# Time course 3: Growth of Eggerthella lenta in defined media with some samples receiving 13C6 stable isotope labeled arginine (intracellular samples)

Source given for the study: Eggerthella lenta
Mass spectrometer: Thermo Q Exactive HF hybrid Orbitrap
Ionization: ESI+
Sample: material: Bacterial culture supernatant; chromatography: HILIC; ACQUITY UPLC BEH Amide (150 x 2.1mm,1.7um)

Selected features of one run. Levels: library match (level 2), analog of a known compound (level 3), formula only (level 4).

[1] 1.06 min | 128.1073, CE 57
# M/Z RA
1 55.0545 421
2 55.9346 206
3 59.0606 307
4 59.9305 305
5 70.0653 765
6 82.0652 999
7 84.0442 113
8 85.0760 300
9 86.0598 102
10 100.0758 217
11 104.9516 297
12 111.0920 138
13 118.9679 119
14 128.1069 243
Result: Composition C7H14NO+; not identified further. Confidence 0.94.
Fragment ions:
55.0545 C4H7+ (C3H7NO lost)
70.0653 C4H8N+ (C3H6O lost)
82.0652 C5H8N+ (C2H6O lost)
84.0442 C4H6NO+ (C3H8 lost)
86.0598 C4H8NO+ (C3H6 lost)
100.0758 C5H10NO+ (C2H4 lost)
128.1069 C7H14NO+ precursor

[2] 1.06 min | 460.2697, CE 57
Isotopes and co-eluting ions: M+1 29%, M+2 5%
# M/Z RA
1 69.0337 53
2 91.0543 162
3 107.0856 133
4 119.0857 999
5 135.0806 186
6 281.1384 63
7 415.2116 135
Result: The ion is best explained as C26H38NO6+.
Fragment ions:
69.0337 C4H5O+
91.0543 C7H7+
107.0856 C8H11+
119.0857 C9H11+
135.0806 C9H11O+
281.1384 C15H21O5+
415.2116 C24H31O6+ (C2H7N lost)

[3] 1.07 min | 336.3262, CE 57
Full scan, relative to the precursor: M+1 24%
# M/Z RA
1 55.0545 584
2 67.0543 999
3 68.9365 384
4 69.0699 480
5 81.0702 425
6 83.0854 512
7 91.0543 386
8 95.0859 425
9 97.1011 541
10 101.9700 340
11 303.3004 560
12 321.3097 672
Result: Composition C22H42NO+; not identified further. Confidence 1.00.
Fragment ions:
55.0545 C4H7+
67.0543 C5H7+
69.0699 C5H9+
81.0702 C6H9+
83.0854 C6H11+
91.0543 C7H7+
95.0859 C7H11+
97.1011 C7H13+

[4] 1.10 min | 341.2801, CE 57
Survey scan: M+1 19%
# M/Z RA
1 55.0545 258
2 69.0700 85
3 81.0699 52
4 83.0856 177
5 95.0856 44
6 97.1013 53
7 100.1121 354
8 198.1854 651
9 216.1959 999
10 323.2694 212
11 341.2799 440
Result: Neutral formula C19H36N2O3 ([M+H]+); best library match CUDA (internal standard), SMILES O=C(O)CCCCCCCCCCCNC(=O)NC1CCCCC1. Branching and double-bond position are not determined by this spectrum. Class: Lipids and lipid-like molecules / Fatty Acyls.
Fragment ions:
55.0545 C4H7+
69.0700 C5H9+
81.0699 C6H9+
83.0856 C6H11+
95.0856 C7H11+
97.1013 C7H13+
100.1121 C6H14N+
198.1854 C12H24NO+
216.1959 C12H26NO2+
323.2694 C19H35N2O2+ (H2O lost)
341.2799 C19H37N2O3+ precursor

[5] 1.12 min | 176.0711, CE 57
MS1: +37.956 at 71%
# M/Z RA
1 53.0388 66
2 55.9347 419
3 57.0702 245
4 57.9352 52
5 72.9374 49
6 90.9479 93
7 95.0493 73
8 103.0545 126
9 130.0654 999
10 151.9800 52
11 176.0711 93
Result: C10H10NO2+; most likely C10H9NO2 as [M+H]+. No structure assigned. Confidence 0.92.
Fragment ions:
53.0388 C4H5+
95.0493 C6H7O+ (C4H3NO lost)
103.0545 C8H7+ (C2H3NO2 lost)
130.0654 C9H8N+ (CH2O2 lost)
176.0711 C10H10NO2+ precursor
Ranked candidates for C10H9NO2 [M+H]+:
0.26 Indole-3-acetic acid, O=C(O)Cc1c[nH]c2ccccc12
0.03 2-(1H-isoindol-1-yl)acetic acid, O=C(O)CC1N=Cc2ccccc21
0.71 not listed

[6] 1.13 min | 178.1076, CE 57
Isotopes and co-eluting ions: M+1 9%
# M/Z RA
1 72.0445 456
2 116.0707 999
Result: C7H16NO4+; most likely C7H15NO4 as [M+H]+. No structure assigned. Confidence 0.99.
Fragment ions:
72.0445 C3H6NO+
116.0707 C5H10NO2+ (C2H6O2 lost)
Ranked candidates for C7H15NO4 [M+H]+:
0.48 2-(2-hydroxyethoxy)ethyl N,N-dimethylcarbamate, CN(C)C(=O)OCCOCCO
0.52 not listed

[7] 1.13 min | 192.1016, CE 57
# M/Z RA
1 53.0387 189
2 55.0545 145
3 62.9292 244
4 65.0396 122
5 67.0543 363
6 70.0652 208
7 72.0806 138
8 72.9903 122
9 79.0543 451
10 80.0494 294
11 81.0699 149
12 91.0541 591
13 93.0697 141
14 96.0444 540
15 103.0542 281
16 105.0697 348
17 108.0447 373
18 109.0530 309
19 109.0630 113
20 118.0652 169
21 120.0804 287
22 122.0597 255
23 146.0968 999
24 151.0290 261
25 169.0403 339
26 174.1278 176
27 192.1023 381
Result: Composition C11H14NO2+; not identified further. Confidence 0.99.
Fragment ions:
53.0387 C4H5+
55.0545 C4H7+
65.0396 C5H5+
67.0543 C5H7+
70.0652 C4H8N+
72.0806 C4H10N+
79.0543 C6H7+
80.0494 C5H6N+
81.0699 C6H9+
91.0541 C7H7+
93.0697 C7H9+ (C4H5NO2 lost)
96.0444 C5H6NO+ (C6H8O lost)
103.0542 C8H7+ (C3H7NO2 lost)
105.0697 C8H9+ (C3H5NO2 lost)
108.0447 C6H6NO+ (C5H8O lost)
109.0530 C6H7NO+•
118.0652 C8H8N+ (C3H6O2 lost)
120.0804 C8H10N+ (C3H4O2 lost)
122.0597 C7H8NO+ (C4H6O lost)
146.0968 C10H12N+ (CH2O2 lost)
192.1023 C11H14NO2+ precursor

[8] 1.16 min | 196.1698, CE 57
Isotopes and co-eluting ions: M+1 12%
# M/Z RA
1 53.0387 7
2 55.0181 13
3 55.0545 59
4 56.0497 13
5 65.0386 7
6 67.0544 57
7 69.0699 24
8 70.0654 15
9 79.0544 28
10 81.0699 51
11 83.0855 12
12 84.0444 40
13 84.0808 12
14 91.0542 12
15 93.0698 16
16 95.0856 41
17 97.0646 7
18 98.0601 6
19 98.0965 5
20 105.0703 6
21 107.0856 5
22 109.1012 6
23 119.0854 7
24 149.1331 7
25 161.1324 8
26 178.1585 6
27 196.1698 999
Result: C12H22NO+; most likely C12H21NO as [M+H]+. No structure assigned. Confidence 0.74.
Fragment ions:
53.0387 C4H5+
55.0181 C3H3O+
55.0545 C4H7+
56.0497 C3H6N+
65.0386 C5H5+
67.0544 C5H7+
69.0699 C5H9+
70.0654 C4H8N+
79.0544 C6H7+
81.0699 C6H9+
83.0855 C6H11+
84.0444 C4H6NO+
84.0808 C5H10N+
91.0542 C7H7+
93.0698 C7H9+
95.0856 C7H11+
97.0646 C6H9O+ (C6H13N lost)
98.0601 C5H8NO+ (C7H14 lost)
98.0965 C6H12N+ (C6H10O lost)
105.0703 C8H9+ (C4H13NO lost)
107.0856 C8H11+ (C4H11NO lost)
109.1012 C8H13+ (C4H9NO lost)
119.0854 C9H11+ (C3H11NO lost)
149.1331 C11H17+ (CH5NO lost)
161.1324 C12H17+ (H2O + NH3 lost)
178.1585 C12H20N+ (H2O lost)
196.1698 C12H22NO+ precursor
Ranked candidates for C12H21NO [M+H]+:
0.16 5-[(E)-oct-1-enyl]pyrrolidin-2-one, CCCCCCC=CC1CCC(=O)N1
0.84 not listed

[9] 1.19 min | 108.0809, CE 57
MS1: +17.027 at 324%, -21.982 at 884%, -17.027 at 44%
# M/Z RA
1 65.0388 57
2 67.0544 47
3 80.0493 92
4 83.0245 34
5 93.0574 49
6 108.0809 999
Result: Composition C7H10N+; not identified further. Class: Pyridines and derivatives. Confidence 1.00.
Fragment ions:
65.0388 C5H5+ (C2H5N lost)
67.0544 C5H7+ (C2H3N lost)
80.0493 C5H6N+ (C2H4 lost)
93.0574 C6H7N+•
108.0809 C7H10N+ precursor

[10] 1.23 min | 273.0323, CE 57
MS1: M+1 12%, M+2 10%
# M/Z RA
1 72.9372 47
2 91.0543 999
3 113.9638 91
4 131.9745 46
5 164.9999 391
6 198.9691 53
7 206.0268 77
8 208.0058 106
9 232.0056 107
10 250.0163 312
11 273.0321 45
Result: Unassigned.

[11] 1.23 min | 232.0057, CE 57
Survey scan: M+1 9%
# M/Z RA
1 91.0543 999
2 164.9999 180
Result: Unassigned.

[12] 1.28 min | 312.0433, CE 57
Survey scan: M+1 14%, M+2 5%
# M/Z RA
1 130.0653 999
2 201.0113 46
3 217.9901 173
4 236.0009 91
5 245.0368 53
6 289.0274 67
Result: Unknown.

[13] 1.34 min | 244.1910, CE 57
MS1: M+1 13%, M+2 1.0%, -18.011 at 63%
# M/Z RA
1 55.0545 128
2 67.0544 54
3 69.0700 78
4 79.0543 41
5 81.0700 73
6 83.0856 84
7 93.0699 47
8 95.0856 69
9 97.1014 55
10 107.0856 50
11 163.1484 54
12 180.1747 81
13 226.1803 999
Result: C13H26NO3+; most likely C13H25NO3 as [M+H]+. No structure assigned. Class: Fatty Acyls. Confidence 0.98.
Fragment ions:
55.0545 C4H7+
67.0544 C5H7+
69.0700 C5H9+
79.0543 C6H7+
81.0700 C6H9+
83.0856 C6H11+
93.0699 C7H9+
95.0856 C7H11+
97.1014 C7H13+
107.0856 C8H11+
163.1484 C12H19+ (CH7NO3 lost)
180.1747 C12H22N+ (CH2O2 + H2O lost)
226.1803 C13H24NO2+ (H2O lost)
Ranked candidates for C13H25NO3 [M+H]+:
0.21 13-amino-13-oxotridecanoic acid, NC(=O)CCCCCCCCCCCC(=O)O (in silico)
0.79 not listed

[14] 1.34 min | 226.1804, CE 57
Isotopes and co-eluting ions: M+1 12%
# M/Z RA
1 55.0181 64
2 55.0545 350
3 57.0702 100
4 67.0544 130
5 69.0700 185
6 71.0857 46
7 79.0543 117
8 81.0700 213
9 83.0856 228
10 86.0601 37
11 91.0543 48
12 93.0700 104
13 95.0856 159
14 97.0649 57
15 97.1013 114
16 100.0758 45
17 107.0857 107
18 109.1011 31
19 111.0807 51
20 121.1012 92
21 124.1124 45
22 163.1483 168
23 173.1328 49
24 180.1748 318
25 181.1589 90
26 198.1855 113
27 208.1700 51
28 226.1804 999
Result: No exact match. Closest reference: FA 13:1;O2 ([M+H-H2O]+ 227.1642), shifted by -0.9840 (+HN -O). That gives C13H24NO2+. Most simply O replaced by NH (such as acid to amide), position undetermined. The scaffold is a hypothesis. Co-elutes with 13, which gives this ion as a fragment: possibly formed in the source.
Fragment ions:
55.0181 C3H3O+
55.0545 C4H7+
57.0702 C4H9+
67.0544 C5H7+
69.0700 C5H9+
71.0857 C5H11+
79.0543 C6H7+
81.0700 C6H9+
83.0856 C6H11+
93.0700 C7H9+
95.0856 C7H11+
97.0649 C6H9O+
97.1013 C7H13+
100.0758 C5H10NO+
107.0857 C8H11+
109.1011 C8H13+
111.0807 C7H11O+
121.1012 C9H13+
124.1124 C8H14N+
163.1483 C12H19+ (CH5NO2 lost)
180.1748 C12H22N+ (CH2O2 lost)
181.1589 C12H21O+ (CH3NO lost)
226.1804 C13H24NO2+ precursor

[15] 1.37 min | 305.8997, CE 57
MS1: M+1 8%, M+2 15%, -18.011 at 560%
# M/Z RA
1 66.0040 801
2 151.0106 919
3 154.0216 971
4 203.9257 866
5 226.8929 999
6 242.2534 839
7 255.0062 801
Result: Not annotated.

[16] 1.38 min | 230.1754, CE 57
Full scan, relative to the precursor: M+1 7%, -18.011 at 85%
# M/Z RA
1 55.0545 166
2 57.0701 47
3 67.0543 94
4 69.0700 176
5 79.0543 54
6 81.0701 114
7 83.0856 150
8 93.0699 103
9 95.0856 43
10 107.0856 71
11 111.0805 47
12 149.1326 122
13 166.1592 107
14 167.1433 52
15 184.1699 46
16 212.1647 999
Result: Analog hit: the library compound | CCCC(C)CC(CN)CC(=O)O | [M+H]+ | delta +42.0106 | +C2H2O. That gives C12H23NO3 ([M+H]+). The formula is firmer than the structure.
Fragment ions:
55.0545 C4H7+
57.0701 C4H9+
67.0543 C5H7+
69.0700 C5H9+
79.0543 C6H7+
81.0701 C6H9+
83.0856 C6H11+
93.0699 C7H9+
95.0856 C7H11+
107.0856 C8H11+
111.0805 C7H11O+
167.1433 C11H19O+ (CH5NO2 lost)
212.1647 C12H22NO2+ (H2O lost)

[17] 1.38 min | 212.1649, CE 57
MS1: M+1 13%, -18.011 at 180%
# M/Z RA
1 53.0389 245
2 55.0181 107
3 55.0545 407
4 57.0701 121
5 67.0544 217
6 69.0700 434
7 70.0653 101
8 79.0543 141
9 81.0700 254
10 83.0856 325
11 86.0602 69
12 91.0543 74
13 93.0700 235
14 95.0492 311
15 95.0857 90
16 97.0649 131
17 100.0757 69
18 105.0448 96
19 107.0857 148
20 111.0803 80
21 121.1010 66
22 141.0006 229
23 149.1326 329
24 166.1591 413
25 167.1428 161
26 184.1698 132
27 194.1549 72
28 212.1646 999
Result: Composition C12H22NO2+; not identified further. Confidence 1.00. Possibly an in-source product of 16.
Fragment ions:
53.0389 C4H5+
55.0181 C3H3O+
55.0545 C4H7+
57.0701 C4H9+
67.0544 C5H7+
69.0700 C5H9+
70.0653 C4H8N+
79.0543 C6H7+
81.0700 C6H9+
83.0856 C6H11+
86.0602 C4H8NO+
91.0543 C7H7+
93.0700 C7H9+
95.0492 C6H7O+
95.0857 C7H11+
97.0649 C6H9O+
100.0757 C5H10NO+
107.0857 C8H11+
111.0803 C7H11O+
121.1010 C9H13+ (C3H9NO2 lost)
149.1326 C11H17+ (CH5NO2 lost)
166.1591 C11H20N+ (CH2O2 lost)
167.1428 C11H19O+ (CH3NO lost)
184.1698 C11H22NO+ (CO lost)
194.1549 C12H20NO+ (H2O lost)
212.1646 C12H22NO2+ precursor

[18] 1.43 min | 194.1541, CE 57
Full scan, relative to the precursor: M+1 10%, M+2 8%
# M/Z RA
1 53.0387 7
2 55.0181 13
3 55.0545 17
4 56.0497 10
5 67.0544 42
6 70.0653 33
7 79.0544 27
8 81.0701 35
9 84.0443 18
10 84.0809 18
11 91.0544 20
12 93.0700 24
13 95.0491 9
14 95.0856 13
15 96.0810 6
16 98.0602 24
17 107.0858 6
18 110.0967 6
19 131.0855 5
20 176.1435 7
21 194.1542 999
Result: Composition C12H20NO+; not identified further. Confidence 1.00.
Fragment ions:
53.0387 C4H5+
55.0181 C3H3O+
55.0545 C4H7+
56.0497 C3H6N+
67.0544 C5H7+
70.0653 C4H8N+
79.0544 C6H7+
81.0701 C6H9+
84.0443 C4H6NO+
84.0809 C5H10N+
91.0544 C7H7+
93.0700 C7H9+
95.0491 C6H7O+ (C6H13N lost)
95.0856 C7H11+ (C5H9NO lost)
96.0810 C6H10N+ (C6H10O lost)
98.0602 C5H8NO+ (C7H12 lost)
107.0858 C8H11+ (C4H9NO lost)
110.0967 C7H12N+ (C5H8O lost)
131.0855 C10H11+ (C2H9NO lost)
176.1435 C12H18N+ (H2O lost)
194.1542 C12H20NO+ precursor

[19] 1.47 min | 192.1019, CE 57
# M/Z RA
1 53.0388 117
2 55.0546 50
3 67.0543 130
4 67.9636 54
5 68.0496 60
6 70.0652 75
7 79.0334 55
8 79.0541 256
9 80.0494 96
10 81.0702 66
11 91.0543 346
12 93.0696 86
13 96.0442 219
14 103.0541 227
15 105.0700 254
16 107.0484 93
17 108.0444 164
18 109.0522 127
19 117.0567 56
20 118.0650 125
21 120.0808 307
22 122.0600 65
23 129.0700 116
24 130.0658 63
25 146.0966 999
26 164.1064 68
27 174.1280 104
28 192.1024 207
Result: Composition C11H14NO2+; not identified further. Confidence 0.99.
Fragment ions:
53.0388 C4H5+
55.0546 C4H7+
67.0543 C5H7+
68.0496 C4H6N+
70.0652 C4H8N+
79.0541 C6H7+
80.0494 C5H6N+
81.0702 C6H9+
91.0543 C7H7+
93.0696 C7H9+ (C4H5NO2 lost)
96.0442 C5H6NO+ (C6H8O lost)
103.0541 C8H7+ (C3H7NO2 lost)
105.0700 C8H9+ (C3H5NO2 lost)
107.0484 C7H7O+ (C4H7NO lost)
108.0444 C6H6NO+ (C5H8O lost)
109.0522 C6H7NO+•
118.0650 C8H8N+ (C3H6O2 lost)
120.0808 C8H10N+ (C3H4O2 lost)
122.0600 C7H8NO+ (C4H6O lost)
129.0700 C10H9+ (CH5NO2 lost)
130.0658 C9H8N+ (C2H6O2 lost)
146.0966 C10H12N+ (CH2O2 lost)
164.1064 C10H14NO+ (CO lost)
192.1024 C11H14NO2+ precursor

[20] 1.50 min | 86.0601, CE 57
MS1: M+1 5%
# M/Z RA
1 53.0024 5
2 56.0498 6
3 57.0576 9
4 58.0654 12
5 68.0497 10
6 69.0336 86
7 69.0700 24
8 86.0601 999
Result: Composition C4H8NO+; not identified further. Confidence 1.00.
Fragment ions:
56.0498 C3H6N+ (CH2O lost)
58.0654 C3H8N+ (CO lost)
68.0497 C4H6N+ (H2O lost)
69.0336 C4H5O+ (NH3 lost)
86.0601 C4H8NO+ precursor

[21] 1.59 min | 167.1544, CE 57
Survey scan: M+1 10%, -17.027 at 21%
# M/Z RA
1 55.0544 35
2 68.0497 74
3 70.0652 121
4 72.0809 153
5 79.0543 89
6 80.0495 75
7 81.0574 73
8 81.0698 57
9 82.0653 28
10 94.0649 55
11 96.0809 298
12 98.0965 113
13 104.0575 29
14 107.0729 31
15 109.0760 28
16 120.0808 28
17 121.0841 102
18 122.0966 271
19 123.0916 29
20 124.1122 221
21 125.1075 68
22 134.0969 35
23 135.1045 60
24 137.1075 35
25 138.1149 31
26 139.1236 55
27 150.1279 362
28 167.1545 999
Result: Composition C10H19N2+; not identified further. Class: Organonitrogen compounds. Confidence 0.99.
Fragment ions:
55.0544 C4H7+
68.0497 C4H6N+ (C6H13N lost)
70.0652 C4H8N+ (C6H11N lost)
72.0809 C4H10N+ (C6H9N lost)
79.0543 C6H7+ (C4H12N2 lost)
80.0495 C5H6N+ (C5H13N lost)
81.0698 C6H9+ (C4H10N2 lost)
82.0653 C5H8N+ (C5H11N lost)
94.0649 C6H8N+ (C4H11N lost)
96.0809 C6H10N+ (C4H9N lost)
98.0965 C6H12N+ (C4H7N lost)
109.0760 C6H9N2+ (C4H10 lost)
122.0966 C8H12N+ (C2H7N lost)
124.1122 C8H14N+ (C2H5N lost)
125.1075 C7H13N2+ (C3H6 lost)
135.1045 C9H13N+•
137.1075 C8H13N2+ (C2H6 lost)
139.1236 C8H15N2+ (C2H4 lost)
150.1279 C10H16N+ (NH3 lost)
167.1545 C10H19N2+ precursor

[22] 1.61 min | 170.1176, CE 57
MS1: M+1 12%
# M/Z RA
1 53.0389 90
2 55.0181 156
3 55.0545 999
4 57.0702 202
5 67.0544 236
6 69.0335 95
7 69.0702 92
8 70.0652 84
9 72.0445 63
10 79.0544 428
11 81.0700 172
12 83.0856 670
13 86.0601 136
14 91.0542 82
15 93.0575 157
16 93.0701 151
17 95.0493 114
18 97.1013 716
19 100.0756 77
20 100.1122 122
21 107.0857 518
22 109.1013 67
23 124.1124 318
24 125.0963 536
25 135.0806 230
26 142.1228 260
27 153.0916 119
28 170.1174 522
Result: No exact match. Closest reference: Azelaic acid, O=C(O)CCCCCCCC(=O)O ([M+H-H2O]+ 171.1016), shifted by -0.9840 (+HN -O). That gives C9H16NO2+. Suggests O replaced by NH (such as acid to amide). Treat the relationship as a lead only.
Fragment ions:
53.0389 C4H5+
55.0181 C3H3O+
55.0545 C4H7+
67.0544 C5H7+
69.0335 C4H5O+
69.0702 C5H9+
72.0445 C3H6NO+ (C6H10O lost)
79.0544 C6H7+ (C3H9NO2 lost)
81.0700 C6H9+ (C3H7NO2 lost)
83.0856 C6H11+ (C3H5NO2 lost)
86.0601 C4H8NO+ (C5H8O lost)
91.0542 C7H7+ (C2H9NO2 lost)
93.0701 C7H9+ (C2H7NO2 lost)
97.1013 C7H13+ (C2H3NO2 lost)
100.1122 C6H14N+ (C3H2O2 lost)
107.0857 C8H11+ (CH5NO2 lost)
124.1124 C8H14N+ (CH2O2 lost)
125.0963 C8H13O+ (CH3NO lost)
135.0806 C9H11O+ (H2O + NH3 lost)
170.1174 C9H16NO2+ precursor
